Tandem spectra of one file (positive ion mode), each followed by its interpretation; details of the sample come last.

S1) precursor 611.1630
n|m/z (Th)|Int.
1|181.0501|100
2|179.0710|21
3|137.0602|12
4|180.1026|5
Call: Ion formula C27H31O16+; adduct and structure open. Class: Tannins. Confidence 0.95. RT = 789 s.
Peak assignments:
- 137.0602 C8H9O2+
- 179.0710 C10H11O3+
- 181.0501 C9H9O4+

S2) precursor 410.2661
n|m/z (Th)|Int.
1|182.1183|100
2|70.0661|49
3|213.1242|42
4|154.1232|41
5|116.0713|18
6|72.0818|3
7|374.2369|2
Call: C21H36N3O5+; most likely C21H35N3O5 as [M+H]+. No structure assigned. Class: Polypeptides. Confidence 0.95. RT = 792 s.
Peak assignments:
- 70.0661 C4H8N+
- 116.0713 C5H10NO2+
- 154.1232 C9H16NO+
- 182.1183 C10H16NO2+
- 213.1242 C10H17N2O3+

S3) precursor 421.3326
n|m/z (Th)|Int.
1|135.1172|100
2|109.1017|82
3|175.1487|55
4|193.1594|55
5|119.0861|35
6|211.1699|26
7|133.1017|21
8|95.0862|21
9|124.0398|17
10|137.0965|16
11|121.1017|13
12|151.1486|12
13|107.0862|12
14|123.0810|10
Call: Ion formula C26H45O4+; adduct and structure open. Confidence 1.00. RT = 796 s.
Peak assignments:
- 95.0862 C7H11+
- 107.0862 C8H11+
- 109.1017 C8H13+
- 119.0861 C9H11+
- 121.1017 C9H13+
- 123.0810 C8H11O+
- 133.1017 C10H13+
- 135.1172 C10H15+
- 137.0965 C9H13O+
- 151.1486 C11H19+
- 175.1487 C13H19+
- 193.1594 C13H21O+
- 211.1699 C13H23O2+

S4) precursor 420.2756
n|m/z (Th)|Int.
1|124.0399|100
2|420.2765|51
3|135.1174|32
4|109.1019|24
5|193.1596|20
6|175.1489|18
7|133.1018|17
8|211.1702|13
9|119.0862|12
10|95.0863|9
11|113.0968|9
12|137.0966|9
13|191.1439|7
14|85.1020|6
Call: The ion is best explained as C24H38NO5+. RT = 796 s.
Peak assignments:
- 85.1020 C6H13+
- 95.0863 C7H11+
- 109.1019 C8H13+
- 113.0968 C7H13O+
- 119.0862 C9H11+
- 133.1018 C10H13+
- 135.1174 C10H15+
- 137.0966 C9H13O+
- 175.1489 C13H19+
- 191.1439 C13H19O+
- 193.1596 C13H21O+
- 211.1702 C13H23O2+
- 420.2765 C24H38NO5+ (precursor)

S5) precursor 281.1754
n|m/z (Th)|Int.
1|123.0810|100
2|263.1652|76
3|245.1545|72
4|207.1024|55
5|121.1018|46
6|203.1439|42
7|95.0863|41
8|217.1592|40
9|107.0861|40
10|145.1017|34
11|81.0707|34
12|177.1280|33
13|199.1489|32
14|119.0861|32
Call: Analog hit: Dihydroartemisinin | CC1CCC2C(C)C(O)OC3OC4(C)CCC1C32OO4 | [M+H-H2O]+ | delta +14.0157 | +CH2. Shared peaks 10, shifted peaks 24. Ion formula C16H25O4+. The formula is firmer than the structure. RT = 803 s.
Peak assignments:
- 81.0707 C6H9+
- 95.0863 C7H11+
- 107.0861 C8H11+
- 119.0861 C9H11+
- 121.1018 C9H13+
- 123.0810 C8H11O+
- 145.1017 C11H13+
- 177.1280 C12H17O+
- 199.1489 C15H19+
- 203.1439 C14H19O+
- 217.1592 C15H21O+
- 245.1545 C16H21O2+
- 263.1652 C16H23O3+

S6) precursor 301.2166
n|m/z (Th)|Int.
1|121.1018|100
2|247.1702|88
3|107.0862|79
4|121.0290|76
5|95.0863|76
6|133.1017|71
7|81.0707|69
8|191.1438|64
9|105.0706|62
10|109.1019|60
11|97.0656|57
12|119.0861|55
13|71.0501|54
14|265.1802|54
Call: Ion formula C20H29O2+; adduct and structure open. Confidence 1.00. RT = 804 s.
Peak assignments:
- 71.0501 C4H7O+
- 81.0707 C6H9+
- 95.0863 C7H11+
- 97.0656 C6H9O+
- 105.0706 C8H9+
- 107.0862 C8H11+
- 109.1019 C8H13+
- 119.0861 C9H11+
- 121.0290 C7H5O2+
- 121.1018 C9H13+
- 133.1017 C10H13+
- 191.1438 C13H19O+
- 247.1702 C16H23O2+

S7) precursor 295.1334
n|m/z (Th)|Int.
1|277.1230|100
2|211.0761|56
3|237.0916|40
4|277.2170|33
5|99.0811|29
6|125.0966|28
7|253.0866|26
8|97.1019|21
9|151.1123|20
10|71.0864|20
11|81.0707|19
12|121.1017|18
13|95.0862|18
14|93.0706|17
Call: Tentative composition C19H19O3+. Confidence 0.82. RT = 806 s.
Peak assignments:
- 71.0864 C5H11+
- 81.0707 C6H9+
- 93.0706 C7H9+
- 95.0862 C7H11+
- 97.1019 C7H13+
- 99.0811 C6H11O+
- 121.1017 C9H13+
- 125.0966 C8H13O+
- 211.0761 C14H11O2+
- 237.0916 C16H13O2+
- 253.0866 C16H13O3+
- 277.1230 C19H17O2+

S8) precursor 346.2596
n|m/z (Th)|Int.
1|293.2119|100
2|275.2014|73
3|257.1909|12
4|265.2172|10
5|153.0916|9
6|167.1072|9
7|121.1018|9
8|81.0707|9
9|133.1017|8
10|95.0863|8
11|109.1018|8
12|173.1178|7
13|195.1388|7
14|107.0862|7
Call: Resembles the [M+NH4]+ spectrum of alprostadil (CCCCCC(O)C=CC1C(O)CC(=O)C1CCCCCCC(=O)O, m/z 372.2744); the precursor differs by -C2H2. (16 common, 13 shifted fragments) That gives C18H32O5 ([M+NH4]+). The scaffold is a hypothesis. RT = 810 s.
Peak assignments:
- 81.0707 C6H9+
- 95.0863 C7H11+
- 107.0862 C8H11+
- 109.1018 C8H13+
- 121.1018 C9H13+
- 133.1017 C10H13+
- 257.1909 C18H25O+
- 265.2172 C17H29O2+
- 275.2014 C18H27O2+
- 293.2119 C18H29O3+

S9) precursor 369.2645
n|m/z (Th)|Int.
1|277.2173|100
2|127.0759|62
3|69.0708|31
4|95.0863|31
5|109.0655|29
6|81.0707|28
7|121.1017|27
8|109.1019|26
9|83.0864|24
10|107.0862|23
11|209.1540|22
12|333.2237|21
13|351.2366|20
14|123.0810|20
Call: Ion formula C21H37O5+; adduct and structure open. Confidence 0.93. RT = 810 s.
Peak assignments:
- 69.0708 C5H9+
- 81.0707 C6H9+
- 83.0864 C6H11+
- 95.0863 C7H11+
- 107.0862 C8H11+
- 109.0655 C7H9O+
- 109.1019 C8H13+
- 121.1017 C9H13+
- 123.0810 C8H11O+
- 127.0759 C7H11O2+
- 209.1540 C13H21O2+
- 277.2173 C18H29O2+

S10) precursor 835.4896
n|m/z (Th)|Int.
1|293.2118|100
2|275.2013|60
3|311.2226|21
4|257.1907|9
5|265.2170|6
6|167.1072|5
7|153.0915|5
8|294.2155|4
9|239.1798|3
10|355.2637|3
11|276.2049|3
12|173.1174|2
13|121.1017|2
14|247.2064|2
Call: No confident match or formula. RT = 812 s

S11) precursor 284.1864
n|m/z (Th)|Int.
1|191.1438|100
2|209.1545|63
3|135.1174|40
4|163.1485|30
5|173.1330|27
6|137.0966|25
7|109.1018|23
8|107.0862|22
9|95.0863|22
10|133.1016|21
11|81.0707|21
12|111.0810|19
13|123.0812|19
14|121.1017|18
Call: Ion formula C15H26NO4+; adduct and structure open. Confidence 1.00. RT = 815 s.
Peak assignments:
- 81.0707 C6H9+
- 95.0863 C7H11+
- 107.0862 C8H11+
- 109.1018 C8H13+
- 111.0810 C7H11O+
- 121.1017 C9H13+
- 123.0812 C8H11O+
- 133.1016 C10H13+
- 135.1174 C10H15+
- 137.0966 C9H13O+
- 163.1485 C12H19+
- 173.1330 C13H17+
- 191.1438 C13H19O+
- 209.1545 C13H21O2+

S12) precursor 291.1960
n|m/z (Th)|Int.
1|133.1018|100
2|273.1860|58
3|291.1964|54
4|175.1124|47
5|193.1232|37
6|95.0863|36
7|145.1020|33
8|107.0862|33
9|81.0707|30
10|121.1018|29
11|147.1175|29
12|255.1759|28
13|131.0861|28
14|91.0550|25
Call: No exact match. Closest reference: FA 18:4;O ([M+H-H2O]+ 275.2006), shifted by +15.9949 (+O). 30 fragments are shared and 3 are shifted. That gives C18H27O3+. The scaffold is a hypothesis. RT = 817 s.
Peak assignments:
- 81.0707 C6H9+
- 91.0550 C7H7+
- 95.0863 C7H11+
- 107.0862 C8H11+
- 121.1018 C9H13+
- 131.0861 C10H11+
- 133.1018 C10H13+
- 145.1020 C11H13+
- 147.1175 C11H15+
- 175.1124 C12H15O+
- 273.1860 C18H25O2+
- 291.1964 C18H27O3+ (precursor)

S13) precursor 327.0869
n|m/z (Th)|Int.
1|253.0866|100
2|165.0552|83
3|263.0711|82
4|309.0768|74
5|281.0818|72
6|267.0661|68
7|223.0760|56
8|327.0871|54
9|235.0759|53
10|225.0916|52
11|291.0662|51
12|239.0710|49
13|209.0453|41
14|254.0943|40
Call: Ion formula C18H15O6+; adduct and structure open. Confidence 0.99. RT = 822 s.
Peak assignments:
- 165.0552 C9H9O3+
- 209.0453 C10H9O5+
- 223.0760 C15H11O2+
- 225.0916 C15H13O2+
- 235.0759 C16H11O2+
- 239.0710 C15H11O3+
- 253.0866 C16H13O3+
- 254.0943 C16H14O3+•
- 263.0711 C17H11O3+
- 267.0661 C16H11O4+
- 281.0818 C17H13O4+
- 291.0662 C18H11O4+
- 309.0768 C18H13O5+
- 327.0871 C18H15O6+ (precursor)

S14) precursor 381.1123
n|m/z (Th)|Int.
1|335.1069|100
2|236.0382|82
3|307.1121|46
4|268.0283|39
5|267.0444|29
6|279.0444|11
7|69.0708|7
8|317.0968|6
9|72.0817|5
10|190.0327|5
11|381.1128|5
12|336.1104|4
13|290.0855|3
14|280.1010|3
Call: C17H21N2O6S+; most likely C17H20N2O6S as [M+H]+. No structure assigned. Class: Carboxylic acids and derivatives. Confidence 0.86. RT = 824 s.
Peak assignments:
- 69.0708 C5H9+
- 72.0817 C4H10N+
- 190.0327 C10H8NOS+
- 236.0382 C11H10NO3S+
- 267.0444 C11H11N2O4S+
- 268.0283 C11H10NO5S+
- 279.0444 C12H11N2O4S+
- 307.1121 C15H19N2O3S+
- 317.0968 C16H17N2O3S+
- 335.1069 C16H19N2O4S+
- 381.1128 C17H21N2O6S+ (precursor)

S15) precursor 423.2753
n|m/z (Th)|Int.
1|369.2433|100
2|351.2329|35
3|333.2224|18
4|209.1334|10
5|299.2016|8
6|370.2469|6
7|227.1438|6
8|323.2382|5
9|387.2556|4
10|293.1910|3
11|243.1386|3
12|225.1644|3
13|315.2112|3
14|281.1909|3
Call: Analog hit: 3alpha,6beta,7beta,12alpha-Tetrahydroxy-5beta-cholan-24-oic Acid | CC(CCC(=O)O)C1CCC2C3C(O)C(O)C4CC(O)CCC4(C)C3CC(O)C12C | [M+H]+ | delta -2.0157 | -H2. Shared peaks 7, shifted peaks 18. That gives C24H38O6 ([M+H]+). Treat the relationship as a lead only. RT = 825 s.
Peak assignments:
- 209.1334 C16H17+
- 225.1644 C17H21+
- 227.1438 C16H19O+
- 323.2382 C23H31O+
- 333.2224 C24H29O+
- 351.2329 C24H31O2+
- 369.2433 C24H33O3+
- 387.2556 C24H35O4+

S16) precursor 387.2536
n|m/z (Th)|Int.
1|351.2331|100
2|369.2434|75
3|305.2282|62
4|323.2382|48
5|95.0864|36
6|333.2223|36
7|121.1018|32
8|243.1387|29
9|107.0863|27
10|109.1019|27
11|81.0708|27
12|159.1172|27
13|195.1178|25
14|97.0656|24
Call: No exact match. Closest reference: 3a-7,12-diketo-cholanic-acid, CC(CCC(=O)O)C1CCC2C3C(=O)CC4CC(O)CCC4(C)C3CC(=O)C12C ([M+H]+ 405.2636), shifted by -18.0106 (-H2O). (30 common, 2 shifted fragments) That gives C24H35O4+. The scaffold is a hypothesis. RT = 835 s.
Peak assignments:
- 95.0864 C7H11+
- 107.0863 C8H11+
- 109.1019 C8H13+
- 121.1018 C9H13+
- 159.1172 C12H15+
- 195.1178 C15H15+
- 243.1387 C16H19O2+
- 305.2282 C23H29+
- 323.2382 C23H31O+
- 333.2223 C24H29O+
- 351.2331 C24H31O2+
- 369.2434 C24H33O3+

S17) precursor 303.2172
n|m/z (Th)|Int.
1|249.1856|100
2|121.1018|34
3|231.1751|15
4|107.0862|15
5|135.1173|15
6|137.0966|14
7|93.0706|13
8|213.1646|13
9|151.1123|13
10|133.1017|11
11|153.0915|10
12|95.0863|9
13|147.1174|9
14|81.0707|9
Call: C16H31O5+; most likely C16H30O5 as [M+H]+. No structure assigned. Confidence 0.99. RT = 839 s.
Peak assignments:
- 81.0707 C6H9+
- 93.0706 C7H9+
- 95.0863 C7H11+
- 107.0862 C8H11+
- 121.1018 C9H13+
- 133.1017 C10H13+
- 135.1173 C10H15+
- 137.0966 C9H13O+
- 147.1174 C11H15+
- 151.1123 C10H15O+
- 153.0915 C9H13O2+
- 213.1646 C16H21+
- 231.1751 C16H23O+
- 249.1856 C16H25O2+

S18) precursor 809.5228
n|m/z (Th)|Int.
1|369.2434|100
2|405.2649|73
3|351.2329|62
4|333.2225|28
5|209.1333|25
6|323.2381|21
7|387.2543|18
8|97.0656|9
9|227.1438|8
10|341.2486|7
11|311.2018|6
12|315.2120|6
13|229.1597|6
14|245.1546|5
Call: Ion formula C48H73O10+; adduct and structure open. Class: Steroids and steroid derivatives. Confidence 0.96. RT = 841 s.
Peak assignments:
- 97.0656 C6H9O+
- 209.1333 C16H17+
- 227.1438 C16H19O+
- 229.1597 C16H21O+
- 245.1546 C16H21O2+
- 311.2018 C21H27O2+
- 315.2120 C24H27+
- 323.2381 C23H31O+
- 333.2225 C24H29O+
- 341.2486 C23H33O2+
- 351.2329 C24H31O2+
- 369.2434 C24H33O3+
- 387.2543 C24H35O4+
- 405.2649 C24H37O5+

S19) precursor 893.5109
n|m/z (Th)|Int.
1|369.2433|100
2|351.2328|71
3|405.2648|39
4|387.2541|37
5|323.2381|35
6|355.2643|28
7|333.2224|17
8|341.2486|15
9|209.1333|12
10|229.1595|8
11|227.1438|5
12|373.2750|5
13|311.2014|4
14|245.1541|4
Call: No confident match or formula. RT = 842 s

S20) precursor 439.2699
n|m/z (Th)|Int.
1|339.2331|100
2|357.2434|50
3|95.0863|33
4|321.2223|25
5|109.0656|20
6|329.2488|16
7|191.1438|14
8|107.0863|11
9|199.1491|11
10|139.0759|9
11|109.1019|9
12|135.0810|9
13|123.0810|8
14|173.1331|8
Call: C24H39O7+; most likely C24H38O7 as [M+H]+. No structure assigned. Confidence 0.91. RT = 844 s.
Peak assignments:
- 95.0863 C7H11+
- 107.0863 C8H11+
- 109.0656 C7H9O+
- 109.1019 C8H13+
- 123.0810 C8H11O+
- 135.0810 C9H11O+
- 139.0759 C8H11O2+
- 173.1331 C13H17+
- 191.1438 C13H19O+
- 199.1491 C15H19+
- 321.2223 C23H29O+
- 329.2488 C22H33O2+
- 339.2331 C23H31O2+
- 357.2434 C23H33O3+

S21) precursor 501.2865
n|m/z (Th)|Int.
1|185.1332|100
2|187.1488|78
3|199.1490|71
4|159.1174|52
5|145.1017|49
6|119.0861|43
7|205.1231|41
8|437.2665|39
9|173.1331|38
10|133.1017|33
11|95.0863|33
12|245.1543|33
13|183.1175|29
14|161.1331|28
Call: Ion formula C29H41O7+; adduct and structure open. Confidence 0.96. RT = 850 s.
Peak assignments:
- 95.0863 C7H11+
- 119.0861 C9H11+
- 133.1017 C10H13+
- 145.1017 C11H13+
- 159.1174 C12H15+
- 161.1331 C12H17+
- 173.1331 C13H17+
- 183.1175 C14H15+
- 185.1332 C14H17+
- 187.1488 C14H19+
- 199.1490 C15H19+
- 205.1231 C13H17O2+
- 245.1543 C16H21O2+

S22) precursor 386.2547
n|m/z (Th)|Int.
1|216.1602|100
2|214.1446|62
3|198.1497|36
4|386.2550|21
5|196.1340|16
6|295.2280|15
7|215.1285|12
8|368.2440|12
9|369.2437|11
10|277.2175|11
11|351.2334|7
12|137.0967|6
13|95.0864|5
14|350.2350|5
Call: C20H36NO6+; most likely C20H35NO6 as [M+H]+. No structure assigned. Confidence 0.94. RT = 852 s.
Peak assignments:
- 95.0864 C7H11+
- 137.0967 C9H13O+
- 196.1340 C11H18NO2+
- 198.1497 C11H20NO2+
- 214.1446 C11H20NO3+
- 215.1285 C11H19O4+
- 216.1602 C11H22NO3+
- 277.2175 C18H29O2+
- 295.2280 C18H31O3+
- 350.2350 C20H32NO4+
- 368.2440 C20H34NO5+
- 386.2550 C20H36NO6+ (precursor)

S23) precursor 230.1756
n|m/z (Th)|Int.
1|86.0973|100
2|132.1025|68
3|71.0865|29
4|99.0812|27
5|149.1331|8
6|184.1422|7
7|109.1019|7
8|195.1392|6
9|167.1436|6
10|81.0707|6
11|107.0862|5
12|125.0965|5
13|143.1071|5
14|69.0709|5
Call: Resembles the [M+H]+ spectrum of a known compound (CCCCC(=O)NC(CC(C)C)C(=O)O, m/z 216.1594); the precursor differs by +CH2. 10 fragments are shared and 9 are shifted. That gives C12H23NO3 ([M+H]+). Reads as one more CH2 (methylated form or homolog). The formula is firmer than the structure. RT = 856 s.
Peak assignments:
- 69.0709 C5H9+
- 71.0865 C5H11+
- 81.0707 C6H9+
- 86.0973 C5H12N+
- 99.0812 C6H11O+
- 107.0862 C8H11+
- 109.1019 C8H13+
- 125.0965 C8H13O+
- 132.1025 C6H14NO2+
- 149.1331 C11H17+
- 167.1436 C11H19O+
- 195.1392 C12H19O2+

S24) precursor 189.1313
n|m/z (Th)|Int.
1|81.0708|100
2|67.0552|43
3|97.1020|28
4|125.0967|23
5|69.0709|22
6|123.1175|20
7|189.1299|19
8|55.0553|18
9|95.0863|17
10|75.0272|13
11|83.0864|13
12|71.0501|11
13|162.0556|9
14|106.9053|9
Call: Ion formula C10H21OS+; adduct and structure open. Confidence 0.98. RT = 860 s.
Peak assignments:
- 55.0553 C4H7+
- 67.0552 C5H7+
- 69.0709 C5H9+
- 71.0501 C4H7O+
- 75.0272 C3H7S+
- 81.0708 C6H9+
- 83.0864 C6H11+
- 95.0863 C7H11+
- 97.1020 C7H13+
- 123.1175 C9H15+
- 125.0967 C8H13O+
- 189.1299 C10H21OS+ (precursor)

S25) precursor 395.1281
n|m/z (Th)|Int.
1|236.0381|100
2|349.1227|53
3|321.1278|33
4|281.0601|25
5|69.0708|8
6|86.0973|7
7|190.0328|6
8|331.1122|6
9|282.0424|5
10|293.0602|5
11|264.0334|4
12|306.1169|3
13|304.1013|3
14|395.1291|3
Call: Tentative composition C18H23N2O6S+. Class: Carboxylic acids and derivatives. Confidence 0.81. RT = 862 s.
Peak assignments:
- 69.0708 C5H9+
- 86.0973 C5H12N+
- 190.0328 C10H8NOS+
- 236.0381 C11H10NO3S+
- 264.0334 C12H10NO4S+
- 281.0601 C12H13N2O4S+
- 293.0602 C13H13N2O4S+
- 321.1278 C16H21N2O3S+
- 331.1122 C17H19N2O3S+
- 349.1227 C17H21N2O4S+
- 395.1291 C18H23N2O6S+ (precursor)

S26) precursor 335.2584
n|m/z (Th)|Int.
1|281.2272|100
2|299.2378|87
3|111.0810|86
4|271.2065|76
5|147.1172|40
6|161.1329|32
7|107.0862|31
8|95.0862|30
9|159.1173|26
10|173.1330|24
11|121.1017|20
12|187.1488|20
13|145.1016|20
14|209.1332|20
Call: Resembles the [M+H]+ spectrum of pregnenolone (CC(=O)C1CCC2C3CC=C4CC(O)CCC4(C)C3CCC12C, m/z 317.2475); the precursor differs by +H2O. 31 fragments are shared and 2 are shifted. That gives C21H35O3+. The formula is firmer than the structure. RT = 863 s.
Peak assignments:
- 95.0862 C7H11+
- 107.0862 C8H11+
- 111.0810 C7H11O+
- 121.1017 C9H13+
- 145.1016 C11H13+
- 147.1172 C11H15+
- 159.1173 C12H15+
- 161.1329 C12H17+
- 173.1330 C13H17+
- 187.1488 C14H19+
- 281.2272 C21H29+
- 299.2378 C21H31O+

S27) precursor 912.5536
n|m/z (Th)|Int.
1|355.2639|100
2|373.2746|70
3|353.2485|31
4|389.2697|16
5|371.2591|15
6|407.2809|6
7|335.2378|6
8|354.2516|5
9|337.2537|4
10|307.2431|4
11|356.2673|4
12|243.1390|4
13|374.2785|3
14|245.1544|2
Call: Not annotated. RT = 866 s

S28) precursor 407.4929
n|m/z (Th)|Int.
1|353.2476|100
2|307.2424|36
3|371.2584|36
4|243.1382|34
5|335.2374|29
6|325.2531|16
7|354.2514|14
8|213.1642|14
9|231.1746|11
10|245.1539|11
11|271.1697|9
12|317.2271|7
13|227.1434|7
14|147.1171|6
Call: Not annotated. RT = 867 s

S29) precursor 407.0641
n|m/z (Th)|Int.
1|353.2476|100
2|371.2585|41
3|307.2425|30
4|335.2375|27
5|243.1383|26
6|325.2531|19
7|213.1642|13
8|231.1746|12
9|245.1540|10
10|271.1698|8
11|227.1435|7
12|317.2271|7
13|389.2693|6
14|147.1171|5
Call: Unassigned. RT = 868 s

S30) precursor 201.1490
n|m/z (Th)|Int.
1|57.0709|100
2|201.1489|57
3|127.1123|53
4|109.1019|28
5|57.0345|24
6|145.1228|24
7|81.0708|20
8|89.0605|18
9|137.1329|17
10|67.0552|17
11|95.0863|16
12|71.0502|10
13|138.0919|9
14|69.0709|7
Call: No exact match. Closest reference: MG 12:0 ([M+H-H2O]+ 257.2111), shifted by -56.0626 (-C4H8). (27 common, 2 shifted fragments) That gives C11H21O3+. The link is tentative. RT = 873 s.
Peak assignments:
- 57.0345 C3H5O+
- 57.0709 C4H9+
- 67.0552 C5H7+
- 69.0709 C5H9+
- 71.0502 C4H7O+
- 81.0708 C6H9+
- 95.0863 C7H11+
- 109.1019 C8H13+
- 127.1123 C8H15O+
- 145.1228 C8H17O2+
- 201.1489 C11H21O3+ (precursor)

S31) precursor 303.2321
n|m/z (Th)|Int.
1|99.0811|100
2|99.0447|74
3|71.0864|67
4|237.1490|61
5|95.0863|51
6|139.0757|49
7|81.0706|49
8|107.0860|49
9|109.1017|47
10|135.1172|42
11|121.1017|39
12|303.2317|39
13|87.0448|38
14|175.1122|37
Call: Ion formula C20H31O2+; adduct and structure open. Confidence 1.00. RT = 877 s.
Peak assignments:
- 71.0864 C5H11+
- 81.0706 C6H9+
- 87.0448 C4H7O2+
- 95.0863 C7H11+
- 99.0447 C5H7O2+
- 99.0811 C6H11O+
- 107.0860 C8H11+
- 109.1017 C8H13+
- 121.1017 C9H13+
- 135.1172 C10H15+
- 139.0757 C8H11O2+
- 175.1122 C12H15O+
- 303.2317 C20H31O2+ (precursor)

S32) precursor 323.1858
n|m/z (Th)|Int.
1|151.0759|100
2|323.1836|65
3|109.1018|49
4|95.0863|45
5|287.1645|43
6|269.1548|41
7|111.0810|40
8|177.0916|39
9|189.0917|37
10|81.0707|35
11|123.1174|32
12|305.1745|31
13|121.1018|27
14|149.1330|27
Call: Unassigned. RT = 883 s

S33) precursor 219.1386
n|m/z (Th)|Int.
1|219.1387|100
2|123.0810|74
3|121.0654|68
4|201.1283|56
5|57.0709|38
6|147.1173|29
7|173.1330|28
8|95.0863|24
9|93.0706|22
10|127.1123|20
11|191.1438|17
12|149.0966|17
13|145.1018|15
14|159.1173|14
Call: Ion formula C14H19O2+; adduct and structure open. Confidence 1.00. RT = 890 s.
Peak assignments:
- 57.0709 C4H9+
- 93.0706 C7H9+
- 95.0863 C7H11+
- 121.0654 C8H9O+
- 123.0810 C8H11O+
- 127.1123 C8H15O+
- 145.1018 C11H13+
- 147.1173 C11H15+
- 149.0966 C10H13O+
- 159.1173 C12H15+
- 173.1330 C13H17+
- 191.1438 C13H19O+
- 201.1283 C14H17O+
- 219.1387 C14H19O2+ (precursor)

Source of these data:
Organism: Mus musculus
Instrument: Q-Exactive
Study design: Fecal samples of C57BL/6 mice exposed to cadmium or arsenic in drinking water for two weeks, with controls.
Material: feces
Medium: drinking water
Strain: C57BL/6
Method: nanoLC Q-Exactive positive DDA
Time: 2 weeks exposure
Project: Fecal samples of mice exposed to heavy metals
